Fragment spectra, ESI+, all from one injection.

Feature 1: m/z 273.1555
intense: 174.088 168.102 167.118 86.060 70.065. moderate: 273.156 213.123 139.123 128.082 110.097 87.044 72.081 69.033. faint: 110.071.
Ion C11H21N4O4+, likely [M+H]+ of C11H20N4O4; structure open. Class: Carboxylic acids and derivatives. Retention time: 5.9 min. Collision energy 50.
Assigned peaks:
- m/z 69.033 C4H5O+
- m/z 70.065 C4H8N+
- m/z 72.081 C4H10N+
- m/z 86.060 C4H8NO+
- m/z 87.044 C4H7O2+
- m/z 110.071 C5H8N3+
- m/z 110.097 C7H12N+
- m/z 128.082 C5H10N3O+
- m/z 139.123 C8H15N2+
- m/z 167.118 C9H15N2O+
- m/z 168.102 C9H14NO2+
- m/z 174.088 C6H12N3O3+ loss of C5H9NO
- m/z 213.123 C10H17N2O3+ loss of CH4N2O
- m/z 273.156 C11H21N4O4+ precursor

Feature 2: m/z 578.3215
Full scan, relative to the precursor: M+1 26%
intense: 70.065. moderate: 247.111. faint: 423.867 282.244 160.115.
Unknown. Retention time: 6.0 min. Collision energy 50.

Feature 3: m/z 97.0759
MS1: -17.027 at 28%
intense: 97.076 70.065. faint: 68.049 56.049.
Ion formula C5H9N2+; adduct and structure open. Retention time: 6.5 min. Collision energy 50.
Assigned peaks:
- m/z 56.049 C3H6N+ loss of C2H3N
- m/z 70.065 C4H8N+ loss of HCN
- m/z 97.076 C5H9N2+ precursor
Ranked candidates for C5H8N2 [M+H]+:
- 5-ethyl-1H-imidazole, CCc1cnc[nH]1, p=7%
- 4,5-dimethyl-1H-imidazole, Cc1nc[nH]c1C, p=4%
- not listed, p=89%

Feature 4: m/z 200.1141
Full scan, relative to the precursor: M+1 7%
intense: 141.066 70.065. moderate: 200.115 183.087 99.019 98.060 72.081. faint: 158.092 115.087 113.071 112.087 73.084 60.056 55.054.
Ion C7H14N5O2+, likely [M+H]+ of C7H13N5O2; structure open. Retention time: 6.8 min. Collision energy 50.
Assigned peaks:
- m/z 55.054 C4H7+
- m/z 70.065 C4H8N+
- m/z 72.081 C4H10N+
- m/z 98.060 C5H8NO+
- m/z 99.019 C3H3N2O2+
- m/z 112.087 C5H10N3+ loss of C2H4N2O2
- m/z 113.071 C5H9N2O+ loss of C2H5N3O
- m/z 115.087 C5H11N2O+ loss of C2H3N3O
- m/z 141.066 C6H9N2O2+ loss of CH5N3
- m/z 158.092 C6H12N3O2+ loss of CH2N2
- m/z 183.087 C7H11N4O2+ loss of NH3
- m/z 200.115 C7H14N5O2+ precursor
Ranked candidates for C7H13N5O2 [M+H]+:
- 2-[3-(2,5-dioxoimidazolidin-4-yl)propyl]guanidine, NC(N)=NCCCC1NC(=O)NC1=O, p=19%
- 2-[(1S)-1-(2,5-dioxoimidazolidin-4-yl)propyl]guanidine, CCC(N=C(N)N)C1NC(=O)NC1=O, p=7%
- not listed, p=74%

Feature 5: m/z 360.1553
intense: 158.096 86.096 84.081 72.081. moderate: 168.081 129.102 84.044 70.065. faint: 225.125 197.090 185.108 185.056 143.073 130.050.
Ion C18H22N3O5+, likely [M+H]+ of C18H21N3O5; structure open. Class: Carboxylic acids and derivatives. Retention time: 7.3 min. Collision energy 50.
Assigned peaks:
- m/z 70.065 C4H8N+
- m/z 72.081 C4H10N+
- m/z 84.044 C4H6NO+
- m/z 84.081 C5H10N+
- m/z 86.096 C5H12N+
- m/z 129.102 C6H13N2O+
- m/z 130.050 C5H8NO3+
- m/z 143.073 C10H9N+•
- m/z 158.096 C11H12N+
- m/z 168.081 C12H10N+
- m/z 185.056 C7H9N2O4+
- m/z 185.108 C12H13N2+
Ranked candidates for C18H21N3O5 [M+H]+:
- CC1NC(C(=O)NC(CCC(=O)O)C(=O)O)Cc2c1[nH]c1ccccc21 (in silico), p=15%
- not listed, p=85%

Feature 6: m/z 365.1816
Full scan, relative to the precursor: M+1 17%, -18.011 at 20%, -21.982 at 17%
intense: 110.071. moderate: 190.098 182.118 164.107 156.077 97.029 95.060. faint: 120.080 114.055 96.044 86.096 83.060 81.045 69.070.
Tentative composition C17H25N4O5+. Retention time: 7.4 min. Collision energy 50.
Assigned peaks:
- m/z 69.070 C5H9+
- m/z 81.045 C4H5N2+
- m/z 83.060 C4H7N2+
- m/z 86.096 C5H12N+
- m/z 95.060 C5H7N2+
- m/z 96.044 C5H6NO+
- m/z 97.029 C5H5O2+
- m/z 110.071 C5H8N3+
- m/z 114.055 C5H8NO2+
- m/z 120.080 C8H10N+
- m/z 156.077 C6H10N3O2+
- m/z 164.107 C10H14NO+
- m/z 182.118 C10H16NO2+
- m/z 190.098 C10H12N3O+

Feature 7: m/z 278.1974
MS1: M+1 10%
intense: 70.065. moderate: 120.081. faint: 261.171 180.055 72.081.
Tentative composition C14H24N5O+. Retention time: 7.7 min. Collision energy 50.
Assigned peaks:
- m/z 70.065 C4H8N+
- m/z 72.081 C4H10N+
- m/z 120.081 C8H10N+
- m/z 261.171 C14H21N4O+ loss of NH3

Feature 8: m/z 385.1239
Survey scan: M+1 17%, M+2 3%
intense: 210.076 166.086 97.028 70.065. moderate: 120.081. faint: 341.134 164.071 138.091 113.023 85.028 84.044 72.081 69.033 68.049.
Formula C16H20N2O9 ([M+H]+), rings plus double bonds: 8. No structure assigned. Retention time: 8.0 min. Collision energy 50.
Assigned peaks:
- m/z 68.049 C4H6N+
- m/z 69.033 C4H5O+
- m/z 70.065 C4H8N+
- m/z 72.081 C4H10N+
- m/z 84.044 C4H6NO+
- m/z 85.028 C4H5O2+
- m/z 97.028 C5H5O2+
- m/z 113.023 C5H5O3+
- m/z 120.081 C8H10N+
- m/z 138.091 C8H12NO+
- m/z 164.071 C9H10NO2+
- m/z 166.086 C9H12NO2+
- m/z 210.076 C10H12NO4+
- m/z 341.134 C15H21N2O7+ loss of CO2

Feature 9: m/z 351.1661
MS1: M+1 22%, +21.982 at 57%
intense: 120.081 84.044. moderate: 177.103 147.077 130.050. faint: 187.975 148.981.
Ion C16H23N4O5+, likely [M+H]+ of C16H22N4O5; structure open. Retention time: 8.6 min. Collision energy 50.
Assigned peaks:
- m/z 84.044 C4H6NO+
- m/z 120.081 C8H10N+
- m/z 130.050 C5H8NO3+
- m/z 147.077 C5H11N2O3+
- m/z 177.103 C10H13N2O+
Ranked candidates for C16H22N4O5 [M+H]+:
- Gly-Phe-Gln, NCC(=O)NC(Cc1ccccc1)C(=O)NC(CCC(N)=O)C(=O)O, p=15%
- Phe-Gly-Gln, NC(=O)CCC(NC(=O)CNC(=O)C(N)Cc1ccccc1)C(=O)O, p=6%
- not listed, p=79%

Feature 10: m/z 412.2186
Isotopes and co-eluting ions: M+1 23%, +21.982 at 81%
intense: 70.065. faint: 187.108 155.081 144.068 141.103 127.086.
Ion C18H30N5O6+, likely [M+H]+ of C18H29N5O6; structure open. Class: Polypeptides. Retention time: 8.7 min. Collision energy 50.
Assigned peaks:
- m/z 70.065 C4H8N+
- m/z 127.086 C6H11N2O+
- m/z 141.103 C7H13N2O+
- m/z 155.081 C7H11N2O2+
- m/z 187.108 C8H15N2O3+
Ranked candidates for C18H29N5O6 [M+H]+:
- CC(NC(=O)C1CCCN1C(=O)CNC(=O)C(C)NC(=O)C1CCCN1)C(=O)O (in silico), p=13%
- CC(N)C(=O)N1CCCC1C(=O)NCC(=O)N1CCCC1C(=O)NC(C)C(=O)O (in silico), p=3%
- not listed, p=84%

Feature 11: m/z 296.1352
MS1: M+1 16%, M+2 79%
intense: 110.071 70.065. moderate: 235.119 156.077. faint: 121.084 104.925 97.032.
Ion C12H18N5O4+, likely [M+H]+ of C12H17N5O4; structure open. Class: Carboxylic acids and derivatives. Retention time: 8.8 min. Collision energy 50.
Assigned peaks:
- m/z 70.065 C4H8N+
- m/z 110.071 C5H8N3+
- m/z 156.077 C6H10N3O2+
- m/z 235.119 C11H15N4O2+ loss of CH3NO2
Ranked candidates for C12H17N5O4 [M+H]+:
- NC(=O)N1CCCC1C(=O)NC(Cc1cnc[nH]1)C(=O)O (in silico), p=14%
- not listed, p=86%

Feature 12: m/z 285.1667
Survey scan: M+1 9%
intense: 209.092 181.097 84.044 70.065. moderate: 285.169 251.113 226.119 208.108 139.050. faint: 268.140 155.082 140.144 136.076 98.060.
Ion C11H21N6O3+, likely [M+H]+ of C11H20N6O3; structure open. Class: Carboxylic acids and derivatives. Retention time: 8.9 min. Collision energy 50.
Assigned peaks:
- m/z 70.065 C4H8N+
- m/z 84.044 C4H6NO+
- m/z 98.060 C5H8NO+
- m/z 136.076 C8H10NO+
- m/z 139.050 C6H7N2O2+
- m/z 155.082 C7H11N2O2+
- m/z 181.097 C9H13N2O2+
- m/z 208.108 C10H14N3O2+ loss of CH7N3O
- m/z 226.119 C10H16N3O3+ loss of CH5N3
- m/z 268.140 C11H18N5O3+ loss of NH3
- m/z 285.169 C11H21N6O3+ precursor
Ranked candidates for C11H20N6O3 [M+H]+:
- N=C(N)NCCCC1NC(=O)C(CCC(N)=O)NC1=O (in silico), p=14%
- not listed, p=86%

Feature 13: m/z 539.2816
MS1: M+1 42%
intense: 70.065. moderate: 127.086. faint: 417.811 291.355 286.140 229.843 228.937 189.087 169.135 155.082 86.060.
Ion C24H39N6O8+, likely [M+H]+ of C24H38N6O8; structure open. Retention time: 9.1 min. Collision energy 50.
Assigned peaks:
- m/z 70.065 C4H8N+
- m/z 86.060 C4H8NO+
- m/z 127.086 C6H11N2O+
- m/z 155.082 C7H11N2O2+
- m/z 189.087 C7H13N2O4+
- m/z 286.140 C12H20N3O5+

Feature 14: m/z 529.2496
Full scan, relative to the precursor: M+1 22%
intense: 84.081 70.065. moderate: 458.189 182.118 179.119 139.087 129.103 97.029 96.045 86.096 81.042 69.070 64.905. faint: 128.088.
Level 4: C32H33FN2O4 | [M+H]+. Retention time: 9.7 min. Collision energy 50.
Assigned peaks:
- m/z 69.070 C5H9+
- m/z 70.065 C4H8N+
- m/z 84.081 C5H10N+
- m/z 86.096 C5H12N+
- m/z 129.103 C6H13N2O+
- m/z 179.119 C7H16FN2O2+
- m/z 458.189 C29H27FO4+•

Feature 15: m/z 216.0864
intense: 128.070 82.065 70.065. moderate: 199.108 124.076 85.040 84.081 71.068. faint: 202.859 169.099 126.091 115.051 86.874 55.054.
Ion C9H14NO5+, likely [M+H]+ of C9H13NO5; structure open. Class: Carboxylic acids and derivatives. Retention time: 10.2 min. Collision energy 50.
Assigned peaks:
- m/z 55.054 C4H7+
- m/z 70.065 C4H8N+
- m/z 82.065 C5H8N+
- m/z 84.081 C5H10N+
- m/z 124.076 C7H10NO+ loss of C2H4O4
- m/z 126.091 C7H12NO+ loss of C2H2O4
- m/z 128.070 C6H10NO2+ loss of C3H4O3
Ranked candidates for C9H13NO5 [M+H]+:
- CC(=O)NC1(C(=O)O)CCC(C(=O)O)C1 (in silico), p=5%
- CC(=O)N1C(C(=O)O)CCCC1C(=O)O (in silico), p=5%
- not listed, p=90%

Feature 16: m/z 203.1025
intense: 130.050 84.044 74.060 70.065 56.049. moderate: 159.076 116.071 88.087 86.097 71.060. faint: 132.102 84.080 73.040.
Ion formula C8H15N2O4+; adduct and structure open. Class: Carboxylic acids and derivatives. Retention time: 10.6 min. Collision energy 50.
Assigned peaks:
- m/z 56.049 C3H6N+
- m/z 70.065 C4H8N+
- m/z 71.060 C3H7N2+
- m/z 73.040 C2H5N2O+
- m/z 74.060 C3H8NO+
- m/z 84.044 C4H6NO+
- m/z 84.080 C5H10N+
- m/z 86.097 C5H12N+
- m/z 116.071 C5H10NO2+ loss of C3H5NO2
- m/z 130.050 C5H8NO3+ loss of C3H7NO
- m/z 132.102 C6H14NO2+ loss of C2HNO2
- m/z 159.076 C6H11N2O3+ loss of C2H4O

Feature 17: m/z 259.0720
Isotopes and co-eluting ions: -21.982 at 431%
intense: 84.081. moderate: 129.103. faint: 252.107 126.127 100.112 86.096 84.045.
Ion C8H16N2NaO4S+, likely [M+Na]+ of C8H16N2O4S; structure open. Class: Carboxylic acids and derivatives. Another ion of the same compound would help confirm this. Retention time: 10.6 min. Collision energy 50.
Assigned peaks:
- m/z 84.045 C4H6NO+
- m/z 84.081 C5H10N+
- m/z 86.096 C5H12N+
- m/z 100.112 C6H14N+
- m/z 126.127 C8H16N+
- m/z 129.103 C6H13N2O+

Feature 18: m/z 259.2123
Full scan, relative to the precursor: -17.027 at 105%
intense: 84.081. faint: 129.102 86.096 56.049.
Ion C12H27N4O2+, likely [M+H]+ of C12H26N4O2; structure open. Class: Carboxylic acids and derivatives. Retention time: 10.8 min. Collision energy 50.
Assigned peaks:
- m/z 84.081 C5H10N+
- m/z 86.096 C5H12N+
- m/z 129.102 C6H13N2O+
Ranked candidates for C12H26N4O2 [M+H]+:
- CC(C)CC(NC(=O)C(N)CCCCN)C(N)=O (in silico), p=12%
- not listed, p=88%

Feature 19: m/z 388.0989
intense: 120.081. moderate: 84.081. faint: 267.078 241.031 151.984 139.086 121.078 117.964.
Ion C15H22N3O5S2+, likely [M+H]+ of C15H21N3O5S2; structure open. Class: Carboxylic acids and derivatives. Retention time: 10.9 min. Collision energy 50.
Assigned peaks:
- m/z 84.081 C5H10N+
- m/z 120.081 C8H10N+
- m/z 139.086 C7H11N2O+
- m/z 151.984 C3H6NO2S2+
Ranked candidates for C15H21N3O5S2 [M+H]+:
- NC(CSSCC(NC(=O)C(N)Cc1ccccc1)C(=O)O)C(=O)O (in silico), p=20%
- not listed, p=80%

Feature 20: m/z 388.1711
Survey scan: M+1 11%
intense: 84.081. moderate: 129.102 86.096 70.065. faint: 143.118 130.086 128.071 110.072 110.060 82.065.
Ion C16H26N3O8+; neutral C16H25N3O8, RDBE 6; structure open. Retention time: 11.1 min. Collision energy 50.
Assigned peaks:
- m/z 70.065 C4H8N+
- m/z 82.065 C5H8N+
- m/z 84.081 C5H10N+
- m/z 86.096 C5H12N+
- m/z 110.060 C6H8NO+
- m/z 110.072 C5H8N3+
- m/z 128.071 C6H10NO2+
- m/z 129.102 C6H13N2O+
- m/z 130.086 C6H12NO2+
- m/z 143.118 C7H15N2O+

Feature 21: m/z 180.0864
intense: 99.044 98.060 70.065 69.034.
Ion C6H14NO5+, likely [M+H]+ of C6H13NO5; structure open. Class: Carboxylic acids and derivatives. Retention time: 11.2 min. Collision energy 50.
Assigned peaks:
- m/z 69.034 C4H5O+
- m/z 70.065 C4H8N+
- m/z 98.060 C5H8NO+ loss of CH6O4
- m/z 99.044 C5H7O2+ loss of CH7NO3
Ranked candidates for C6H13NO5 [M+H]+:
- 2-amino-4,5-dihydroxy-4-(hydroxymethyl)pentanoic acid, NC(CC(O)(CO)CO)C(=O)O, p=14%
- NC(C(=O)O)C(O)CC(O)CO (in silico), p=8%
- 2-amino-4,5,6-trihydroxyhexanoic acid, NC(CC(O)C(O)CO)C(=O)O (in silico), p=4%
- 2,4,5,6-tetrahydroxyhexanamide, NC(=O)C(O)CC(O)C(O)CO, p=4%
- not listed, p=70%

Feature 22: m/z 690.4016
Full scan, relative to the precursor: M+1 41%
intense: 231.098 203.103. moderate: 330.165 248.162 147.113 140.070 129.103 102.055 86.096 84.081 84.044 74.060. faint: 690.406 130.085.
Ion formula C30H56N7O11+; adduct and structure open. Class: Carboxylic acids and derivatives. Retention time: 11.3 min. Collision energy 50.
Assigned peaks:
- m/z 74.060 C3H8NO+
- m/z 84.044 C4H6NO+
- m/z 84.081 C5H10N+
- m/z 86.096 C5H12N+
- m/z 102.055 C4H8NO2+
- m/z 129.103 C6H13N2O+
- m/z 130.085 C6H12NO2+
- m/z 140.070 C7H10NO2+
- m/z 147.113 C6H15N2O2+
- m/z 248.162 C11H18N7+
- m/z 330.165 C14H24N3O6+
- m/z 690.406 C30H56N7O11+ precursor

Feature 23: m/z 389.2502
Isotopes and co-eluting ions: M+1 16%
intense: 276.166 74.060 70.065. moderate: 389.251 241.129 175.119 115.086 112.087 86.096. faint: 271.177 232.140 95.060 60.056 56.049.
Ion formula C16H33N6O5+; adduct and structure open. Class: Polypeptides. Retention time: 11.3 min. Collision energy 50.
Assigned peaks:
- m/z 56.049 C3H6N+
- m/z 70.065 C4H8N+
- m/z 74.060 C3H8NO+
- m/z 86.096 C5H12N+
- m/z 95.060 C5H7N2+
- m/z 112.087 C5H10N3+
- m/z 115.086 C5H11N2O+
- m/z 175.119 C6H15N4O2+
- m/z 232.140 C8H18N5O3+
- m/z 241.129 C10H17N4O3+
- m/z 271.177 C12H23N4O3+
- m/z 276.166 C10H22N5O4+
- m/z 389.251 C16H33N6O5+ precursor

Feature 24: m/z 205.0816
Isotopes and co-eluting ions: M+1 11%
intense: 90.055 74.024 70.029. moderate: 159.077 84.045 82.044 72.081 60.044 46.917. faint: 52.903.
Ion C7H13N2O5+, likely [M+H]+ of C7H12N2O5; structure open. Retention time: 11.5 min. Collision energy 50.
Assigned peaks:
- m/z 60.044 C2H6NO+
- m/z 70.029 C3H4NO+
- m/z 72.081 C4H10N+
- m/z 74.024 C2H4NO2+
- m/z 84.045 C4H6NO+
- m/z 90.055 C3H8NO2+
- m/z 159.077 C6H11N2O3+ loss of CH2O2
Ranked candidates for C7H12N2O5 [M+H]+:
- beta-aspartyl-alanine, CC(NC(=O)CC(N)C(=O)O)C(=O)O, p=38%
- aspartylalanine, CC(NC(=O)C(N)CC(=O)O)C(=O)O, p=14%
- Ala-asp, CC(N)C(=O)NC(CC(=O)O)C(=O)O, p=3%
- not listed, p=45%

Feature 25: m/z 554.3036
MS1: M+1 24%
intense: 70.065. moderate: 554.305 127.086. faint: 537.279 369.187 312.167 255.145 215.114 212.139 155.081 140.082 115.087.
Ion C23H40N9O7+, likely [M+H]+ of C23H39N9O7; structure open. Class: Polypeptides. Retention time: 11.6 min. Collision energy 50.
Assigned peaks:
- m/z 70.065 C4H8N+
- m/z 127.086 C6H11N2O+
- m/z 155.081 C7H11N2O2+
- m/z 215.114 C8H15N4O3+
- m/z 255.145 C11H19N4O3+
- m/z 312.167 C13H22N5O4+
- m/z 537.279 C23H37N8O7+ loss of NH3
- m/z 554.305 C23H40N9O7+ precursor
Ranked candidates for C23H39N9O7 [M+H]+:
- CC(NC(=O)C1CCCN1C(=O)CN)C(=O)NCC(=O)N1CCCC1C(=O)NC(CCCN=C(N)N)C(=O)O, p=33%
- not listed, p=67%

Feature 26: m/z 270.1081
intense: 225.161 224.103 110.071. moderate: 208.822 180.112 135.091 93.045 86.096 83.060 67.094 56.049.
Ion C11H16N3O5+, likely [M+H]+ of C11H15N3O5; structure open. Class: Carboxylic acids and derivatives. Retention time: 11.8 min. Collision energy 50.
Assigned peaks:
- m/z 56.049 C3H6N+
- m/z 83.060 C4H7N2+
- m/z 86.096 C5H12N+
- m/z 93.045 C5H5N2+
- m/z 110.071 C5H8N3+
- m/z 135.091 C8H11N2+
- m/z 180.112 C9H14N3O+ loss of C2H2O4
- m/z 224.103 C10H14N3O3+ loss of CH2O2

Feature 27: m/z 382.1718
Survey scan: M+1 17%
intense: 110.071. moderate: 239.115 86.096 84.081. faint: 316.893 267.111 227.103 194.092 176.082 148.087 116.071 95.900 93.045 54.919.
Ion formula C16H24N5O6+; adduct and structure open. Class: Carboxylic acids and derivatives. Retention time: 11.8 min. Collision energy 50.
Assigned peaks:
- m/z 84.081 C5H10N+
- m/z 86.096 C5H12N+
- m/z 93.045 C5H5N2+
- m/z 110.071 C5H8N3+
- m/z 116.071 C5H10NO2+
- m/z 148.087 C8H10N3+
- m/z 176.082 C9H10N3O+
- m/z 194.092 C9H12N3O2+
- m/z 227.103 C10H15N2O4+
- m/z 239.115 C12H17NO4+•

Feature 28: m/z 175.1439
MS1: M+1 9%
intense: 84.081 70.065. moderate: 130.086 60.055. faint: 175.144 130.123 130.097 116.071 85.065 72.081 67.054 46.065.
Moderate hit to N6,N6-Dimethyllysine, CN(C)CCCCC(N)C(=O)O; C8H18N2O2 as [M+H]+. The formula is firmer than the structure. (Carboxylic acids and derivatives). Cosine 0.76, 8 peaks. Retention time: 12.0 min. Collision energy 50.
Assigned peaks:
- m/z 46.065 C2H8N+
- m/z 67.054 C5H7+
- m/z 84.081 C5H10N+ loss of C3H9NO2
- m/z 85.065 C5H9O+ loss of C3H10N2O
- m/z 130.086 C6H12NO2+ loss of C2H7N
- m/z 130.123 C7H16NO+ loss of CH3NO
- m/z 175.144 C8H19N2O2+ precursor

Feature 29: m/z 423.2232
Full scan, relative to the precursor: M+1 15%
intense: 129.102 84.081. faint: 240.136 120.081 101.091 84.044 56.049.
Ion C20H31N4O6+, likely [M+H]+ of C20H30N4O6; structure open. Retention time: 12.1 min. Collision energy 50.
Assigned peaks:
- m/z 84.044 C4H6NO+
- m/z 84.081 C5H10N+
- m/z 120.081 C8H10N+
- m/z 129.102 C6H13N2O+
Ranked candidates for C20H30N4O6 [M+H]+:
- Glu-Lys-Phe, NCCCCC(NC(=O)C(N)CCC(=O)O)C(=O)NC(Cc1ccccc1)C(=O)O, p=45%
- Lys-Glu-Phe, NCCCCC(N)C(=O)NC(CCC(=O)O)C(=O)NC(Cc1ccccc1)C(=O)O, p=4%
- not listed, p=51%

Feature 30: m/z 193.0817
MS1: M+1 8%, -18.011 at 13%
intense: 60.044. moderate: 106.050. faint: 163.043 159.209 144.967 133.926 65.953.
Ion formula C6H13N2O5+; adduct and structure open. Retention time: 12.2 min. Collision energy 50.
Assigned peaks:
- m/z 60.044 C2H6NO+
- m/z 106.050 C3H8NO3+ loss of C3H5NO2
Ranked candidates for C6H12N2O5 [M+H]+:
- H-ser-ser-oh, NC(CO)C(=O)NC(CO)C(=O)O, p=42%
- not listed, p=58%

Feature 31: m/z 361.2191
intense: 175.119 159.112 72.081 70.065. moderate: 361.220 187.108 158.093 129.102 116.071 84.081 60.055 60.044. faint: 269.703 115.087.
Ion C14H29N6O5+, likely [M+H]+ of C14H28N6O5; structure open. Class: Polypeptides. Retention time: 12.3 min. Collision energy 50.
Assigned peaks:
- m/z 60.044 C2H6NO+
- m/z 70.065 C4H8N+
- m/z 72.081 C4H10N+
- m/z 84.081 C5H10N+
- m/z 115.087 C5H11N2O+
- m/z 116.071 C5H10NO2+
- m/z 129.102 C6H13N2O+
- m/z 158.093 C6H12N3O2+
- m/z 159.112 C7H15N2O2+
- m/z 175.119 C6H15N4O2+
- m/z 187.108 C8H15N2O3+
- m/z 361.220 C14H29N6O5+ precursor
Ranked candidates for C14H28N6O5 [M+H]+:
- Ser-Val-Arg, CC(C)C(NC(=O)C(N)CO)C(=O)NC(CCCN=C(N)N)C(=O)O, p=52%
- not listed, p=48%

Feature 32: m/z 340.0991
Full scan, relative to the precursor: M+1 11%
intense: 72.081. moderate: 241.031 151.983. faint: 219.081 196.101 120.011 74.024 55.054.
Ion C11H22N3O5S2+, likely [M+H]+ of C11H21N3O5S2; structure open. Class: Carboxylic acids and derivatives. Retention time: 12.4 min. Collision energy 50.
Assigned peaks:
- m/z 55.054 C4H7+
- m/z 72.081 C4H10N+
- m/z 74.024 C2H4NO2+
- m/z 120.011 C3H6NO2S+
- m/z 151.983 C3H6NO2S2+
- m/z 241.031 C6H13N2O4S2+ loss of C5H9NO
Ranked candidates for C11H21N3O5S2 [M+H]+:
- CC(C)C(N)C(=O)NC(CSSCC(N)C(=O)O)C(=O)O (in silico), p=20%
- not listed, p=80%

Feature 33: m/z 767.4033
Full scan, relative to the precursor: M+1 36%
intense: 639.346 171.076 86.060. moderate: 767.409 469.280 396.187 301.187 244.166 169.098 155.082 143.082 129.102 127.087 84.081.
Ion C33H55N10O11+, likely [M+H]+ of C33H54N10O11; structure open. Class: Polypeptides. Retention time: 12.4 min. Collision energy 50.
Assigned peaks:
- m/z 84.081 C5H10N+
- m/z 86.060 C4H8NO+
- m/z 127.087 C6H11N2O+
- m/z 129.102 C6H13N2O+
- m/z 143.082 C6H11N2O2+
- m/z 155.082 C7H11N2O2+
- m/z 169.098 C8H13N2O2+
- m/z 171.076 C7H11N2O3+
- m/z 244.166 C11H22N3O3+
- m/z 301.187 C13H25N4O4+
- m/z 396.187 C17H26N5O6+
- m/z 639.346 C28H47N8O9+
- m/z 767.409 C33H55N10O11+ precursor

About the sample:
Source: Escherichia coli
MS platform: Thermo Orbitrap Exploris 240
Material: culture supernatant
Time: 2 h
Dose: 4x MIC
Strain: clinical isolate
Data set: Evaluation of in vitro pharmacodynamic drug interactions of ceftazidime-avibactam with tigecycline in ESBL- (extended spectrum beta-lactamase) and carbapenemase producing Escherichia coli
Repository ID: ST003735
